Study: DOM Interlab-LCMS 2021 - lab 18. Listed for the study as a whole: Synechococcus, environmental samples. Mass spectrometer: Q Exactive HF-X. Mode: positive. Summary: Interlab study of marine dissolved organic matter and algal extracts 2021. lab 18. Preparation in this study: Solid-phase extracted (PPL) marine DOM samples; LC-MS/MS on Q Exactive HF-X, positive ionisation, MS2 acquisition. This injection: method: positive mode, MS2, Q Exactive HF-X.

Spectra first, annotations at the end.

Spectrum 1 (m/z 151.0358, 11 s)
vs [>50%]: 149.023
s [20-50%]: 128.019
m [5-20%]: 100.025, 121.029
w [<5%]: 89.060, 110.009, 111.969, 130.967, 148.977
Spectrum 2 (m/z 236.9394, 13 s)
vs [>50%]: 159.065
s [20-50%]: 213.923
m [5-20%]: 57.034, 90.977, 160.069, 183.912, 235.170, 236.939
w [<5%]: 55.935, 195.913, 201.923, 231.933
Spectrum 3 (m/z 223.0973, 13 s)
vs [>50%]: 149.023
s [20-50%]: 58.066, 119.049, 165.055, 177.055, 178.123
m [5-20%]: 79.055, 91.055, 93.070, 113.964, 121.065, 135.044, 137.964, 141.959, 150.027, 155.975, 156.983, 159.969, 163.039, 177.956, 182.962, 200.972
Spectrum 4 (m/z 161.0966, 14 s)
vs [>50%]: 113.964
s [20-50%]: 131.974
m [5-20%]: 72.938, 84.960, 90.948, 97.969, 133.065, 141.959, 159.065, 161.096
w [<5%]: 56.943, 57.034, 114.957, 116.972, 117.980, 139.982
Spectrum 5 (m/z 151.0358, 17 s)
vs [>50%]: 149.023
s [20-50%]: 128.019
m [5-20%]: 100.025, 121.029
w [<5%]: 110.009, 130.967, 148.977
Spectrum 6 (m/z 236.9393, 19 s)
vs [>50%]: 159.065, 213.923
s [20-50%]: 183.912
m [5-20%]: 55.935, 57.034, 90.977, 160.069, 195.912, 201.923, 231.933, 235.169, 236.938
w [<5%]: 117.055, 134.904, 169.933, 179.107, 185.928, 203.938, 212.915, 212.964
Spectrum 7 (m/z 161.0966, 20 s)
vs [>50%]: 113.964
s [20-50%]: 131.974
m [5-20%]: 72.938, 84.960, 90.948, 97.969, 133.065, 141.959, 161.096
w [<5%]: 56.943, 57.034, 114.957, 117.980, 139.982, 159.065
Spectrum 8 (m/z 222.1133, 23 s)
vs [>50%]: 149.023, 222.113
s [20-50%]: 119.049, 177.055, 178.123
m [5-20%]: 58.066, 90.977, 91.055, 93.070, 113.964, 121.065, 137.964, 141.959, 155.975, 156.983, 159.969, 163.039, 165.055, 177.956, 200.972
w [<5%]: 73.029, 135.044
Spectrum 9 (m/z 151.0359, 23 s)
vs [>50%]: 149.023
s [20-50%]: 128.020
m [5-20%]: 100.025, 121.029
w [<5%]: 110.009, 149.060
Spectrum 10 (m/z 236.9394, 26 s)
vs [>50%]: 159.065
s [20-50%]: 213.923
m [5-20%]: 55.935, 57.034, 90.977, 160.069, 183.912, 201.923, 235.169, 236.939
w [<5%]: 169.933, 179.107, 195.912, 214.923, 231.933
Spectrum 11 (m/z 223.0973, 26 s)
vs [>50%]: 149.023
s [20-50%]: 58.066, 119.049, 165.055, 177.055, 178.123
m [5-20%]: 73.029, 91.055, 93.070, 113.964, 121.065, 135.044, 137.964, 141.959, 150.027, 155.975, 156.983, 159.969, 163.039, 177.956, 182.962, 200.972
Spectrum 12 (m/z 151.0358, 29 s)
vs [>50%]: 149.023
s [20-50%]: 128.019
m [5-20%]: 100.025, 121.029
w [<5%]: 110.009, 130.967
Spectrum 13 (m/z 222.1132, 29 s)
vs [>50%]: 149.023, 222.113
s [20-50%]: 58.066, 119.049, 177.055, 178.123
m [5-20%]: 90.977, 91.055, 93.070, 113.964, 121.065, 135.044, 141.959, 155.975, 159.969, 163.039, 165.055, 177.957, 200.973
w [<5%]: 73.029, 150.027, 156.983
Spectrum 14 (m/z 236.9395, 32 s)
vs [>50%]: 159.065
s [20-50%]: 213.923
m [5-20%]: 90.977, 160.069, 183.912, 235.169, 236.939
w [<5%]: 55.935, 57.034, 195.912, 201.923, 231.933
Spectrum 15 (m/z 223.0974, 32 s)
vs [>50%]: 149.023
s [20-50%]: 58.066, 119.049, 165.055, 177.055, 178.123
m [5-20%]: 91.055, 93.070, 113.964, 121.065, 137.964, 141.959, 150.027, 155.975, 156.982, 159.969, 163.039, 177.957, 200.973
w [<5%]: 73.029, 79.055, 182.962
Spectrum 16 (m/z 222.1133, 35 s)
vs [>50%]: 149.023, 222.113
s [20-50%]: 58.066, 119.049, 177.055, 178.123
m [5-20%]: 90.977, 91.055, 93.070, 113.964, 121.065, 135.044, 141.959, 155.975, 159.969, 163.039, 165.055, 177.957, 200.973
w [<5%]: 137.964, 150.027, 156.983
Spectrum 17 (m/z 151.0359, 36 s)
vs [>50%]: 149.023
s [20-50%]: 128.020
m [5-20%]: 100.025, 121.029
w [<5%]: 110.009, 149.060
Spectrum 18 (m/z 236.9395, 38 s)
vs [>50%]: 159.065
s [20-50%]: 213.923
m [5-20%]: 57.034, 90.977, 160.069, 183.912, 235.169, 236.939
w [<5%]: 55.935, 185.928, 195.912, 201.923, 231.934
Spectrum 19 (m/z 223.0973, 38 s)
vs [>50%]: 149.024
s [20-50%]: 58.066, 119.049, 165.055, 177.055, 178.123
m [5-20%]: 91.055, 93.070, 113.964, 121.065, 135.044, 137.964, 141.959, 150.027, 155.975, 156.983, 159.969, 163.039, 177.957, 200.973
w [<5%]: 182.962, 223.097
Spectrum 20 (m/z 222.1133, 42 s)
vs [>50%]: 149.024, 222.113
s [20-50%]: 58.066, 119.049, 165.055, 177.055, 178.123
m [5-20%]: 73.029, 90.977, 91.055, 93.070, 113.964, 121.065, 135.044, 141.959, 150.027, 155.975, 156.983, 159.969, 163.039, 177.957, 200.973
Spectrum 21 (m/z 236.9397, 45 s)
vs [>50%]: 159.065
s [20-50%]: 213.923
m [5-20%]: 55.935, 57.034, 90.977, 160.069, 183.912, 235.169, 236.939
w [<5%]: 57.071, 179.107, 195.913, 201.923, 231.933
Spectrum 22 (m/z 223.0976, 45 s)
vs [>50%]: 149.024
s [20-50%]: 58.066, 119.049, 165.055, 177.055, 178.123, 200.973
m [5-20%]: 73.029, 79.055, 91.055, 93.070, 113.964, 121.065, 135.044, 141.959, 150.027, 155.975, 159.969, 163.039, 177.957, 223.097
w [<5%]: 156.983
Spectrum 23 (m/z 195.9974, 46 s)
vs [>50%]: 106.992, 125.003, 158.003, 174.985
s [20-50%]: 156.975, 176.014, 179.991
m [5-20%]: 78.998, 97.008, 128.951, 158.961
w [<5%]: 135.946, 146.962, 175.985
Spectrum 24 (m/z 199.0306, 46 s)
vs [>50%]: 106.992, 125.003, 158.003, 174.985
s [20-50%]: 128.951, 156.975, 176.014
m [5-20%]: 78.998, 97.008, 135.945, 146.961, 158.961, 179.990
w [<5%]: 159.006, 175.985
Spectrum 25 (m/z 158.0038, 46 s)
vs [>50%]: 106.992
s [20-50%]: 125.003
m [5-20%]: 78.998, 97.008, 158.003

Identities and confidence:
1 (151.0358): No annotation.
2 (236.9394): Not annotated.
3 (223.0973): Likely formula C12H14O4 ([M+H]+, ion C12H15O4+).
Peak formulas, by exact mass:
79.055 C6H7+
91.055 C7H7+
93.070 C7H9+
119.049 C8H7O+
121.065 C8H9O+
135.044 C8H7O2+ (C4H8O2 lost)
149.023 C8H5O3+ (C4H10O lost)
163.039 C9H7O3+ (C3H8O lost)
165.055 C9H9O3+ (C3H6O lost)
177.055 C10H9O3+ (C2H6O lost)
4 (161.0966): No confident match or formula.
5 (151.0358): Unassigned.
6 (236.9393): No confident match or formula.
7 (161.0966): Unassigned.
8 (222.1133): Ion formula C12H16NO3+; adduct and structure open.
Peak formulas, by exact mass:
58.066 C3H8N+
73.029 C3H5O2+
91.055 C7H7+
93.070 C7H9+
119.049 C8H7O+
121.065 C8H9O+
135.044 C8H7O2+ (C4H9NO lost)
149.023 C8H5O3+ (C4H11N lost)
163.039 C9H7O3+ (C3H9N lost)
165.055 C9H9O3+ (C3H7N lost)
177.055 C10H9O3+ (C2H7N lost)
178.123 C11H16NO+ (CO2 lost)
222.113 C12H16NO3+ precursor
Chance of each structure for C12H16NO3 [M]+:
C[N+](C)(C)CC(=O)c1ccc(C(=O)O)cc1 (in silico) (10%)
[2-(1,3-benzodioxol-5-yl)-2-oxoethyl]-trimethylazanium, C[N+](C)(C)CC(=O)c1ccc2c(c1)OCO2 (3%)
not listed (87%)
9 (151.0359): No confident match or formula.
10 (236.9394): No confident match or formula.
11 (223.0973): Likely formula C12H14O4 ([M+H]+, ion C12H15O4+).
Peak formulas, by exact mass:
73.029 C3H5O2+
91.055 C7H7+
93.070 C7H9+
119.049 C8H7O+
121.065 C8H9O+
135.044 C8H7O2+ (C4H8O2 lost)
149.023 C8H5O3+ (C4H10O lost)
163.039 C9H7O3+ (C3H8O lost)
165.055 C9H9O3+ (C3H6O lost)
177.055 C10H9O3+ (C2H6O lost)
12 (151.0358): Unknown.
13 (222.1132): Ion formula C12H16NO3+; adduct and structure open.
Peak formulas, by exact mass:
58.066 C3H8N+
73.029 C3H5O2+
91.055 C7H7+
93.070 C7H9+
119.049 C8H7O+
121.065 C8H9O+
135.044 C8H7O2+ (C4H9NO lost)
149.023 C8H5O3+ (C4H11N lost)
163.039 C9H7O3+ (C3H9N lost)
165.055 C9H9O3+ (C3H7N lost)
177.055 C10H9O3+ (C2H7N lost)
178.123 C11H16NO+ (CO2 lost)
222.113 C12H16NO3+ precursor
Chance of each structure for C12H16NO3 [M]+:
C[N+](C)(C)CC(=O)c1ccc(C(=O)O)cc1 (in silico) (10%)
[2-(1,3-benzodioxol-5-yl)-2-oxoethyl]-trimethylazanium, C[N+](C)(C)CC(=O)c1ccc2c(c1)OCO2 (3%)
not listed (87%)
14 (236.9395): Unknown.
15 (223.0974): Likely formula C12H14O4 ([M+H]+, ion C12H15O4+).
Peak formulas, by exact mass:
73.029 C3H5O2+
79.055 C6H7+
91.055 C7H7+
93.070 C7H9+
119.049 C8H7O+
121.065 C8H9O+
149.023 C8H5O3+ (C4H10O lost)
163.039 C9H7O3+ (C3H8O lost)
165.055 C9H9O3+ (C3H6O lost)
177.055 C10H9O3+ (C2H6O lost)
16 (222.1133): Ion formula C12H16NO3+; adduct and structure open.
Peak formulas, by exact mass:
58.066 C3H8N+
91.055 C7H7+
93.070 C7H9+
119.049 C8H7O+
121.065 C8H9O+
135.044 C8H7O2+ (C4H9NO lost)
149.023 C8H5O3+ (C4H11N lost)
163.039 C9H7O3+ (C3H9N lost)
165.055 C9H9O3+ (C3H7N lost)
177.055 C10H9O3+ (C2H7N lost)
178.123 C11H16NO+ (CO2 lost)
222.113 C12H16NO3+ precursor
Chance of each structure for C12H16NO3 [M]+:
C[N+](C)(C)CC(=O)c1ccc(C(=O)O)cc1 (in silico) (10%)
[2-(1,3-benzodioxol-5-yl)-2-oxoethyl]-trimethylazanium, C[N+](C)(C)CC(=O)c1ccc2c(c1)OCO2 (3%)
not listed (87%)
17 (151.0359): Unknown.
18 (236.9395): Not annotated.
19 (223.0973): Likely formula C12H14O4 ([M+H]+, ion C12H15O4+).
Peak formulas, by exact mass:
91.055 C7H7+
93.070 C7H9+
119.049 C8H7O+
121.065 C8H9O+
135.044 C8H7O2+ (C4H8O2 lost)
149.024 C8H5O3+ (C4H10O lost)
163.039 C9H7O3+ (C3H8O lost)
165.055 C9H9O3+ (C3H6O lost)
177.055 C10H9O3+ (C2H6O lost)
223.097 C12H15O4+ precursor
20 (222.1133): Ion formula C12H16NO3+; adduct and structure open.
Peak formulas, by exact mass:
58.066 C3H8N+
73.029 C3H5O2+
91.055 C7H7+
93.070 C7H9+
119.049 C8H7O+
121.065 C8H9O+
135.044 C8H7O2+ (C4H9NO lost)
149.024 C8H5O3+ (C4H11N lost)
163.039 C9H7O3+ (C3H9N lost)
165.055 C9H9O3+ (C3H7N lost)
177.055 C10H9O3+ (C2H7N lost)
178.123 C11H16NO+ (CO2 lost)
222.113 C12H16NO3+ precursor
Chance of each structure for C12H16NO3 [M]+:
C[N+](C)(C)CC(=O)c1ccc(C(=O)O)cc1 (in silico) (10%)
[2-(1,3-benzodioxol-5-yl)-2-oxoethyl]-trimethylazanium, C[N+](C)(C)CC(=O)c1ccc2c(c1)OCO2 (3%)
not listed (87%)
21 (236.9397): No annotation.
22 (223.0976): Likely formula C12H14O4 ([M+H]+, ion C12H15O4+).
Peak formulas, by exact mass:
73.029 C3H5O2+
79.055 C6H7+
91.055 C7H7+
93.070 C7H9+
119.049 C8H7O+
121.065 C8H9O+
135.044 C8H7O2+ (C4H8O2 lost)
149.024 C8H5O3+ (C4H10O lost)
163.039 C9H7O3+ (C3H8O lost)
165.055 C9H9O3+ (C3H6O lost)
177.055 C10H9O3+ (C2H6O lost)
223.097 C12H15O4+ precursor
23 (195.9974): Unassigned.
24 (199.0306): Unknown.
25 (158.0038): Not annotated.
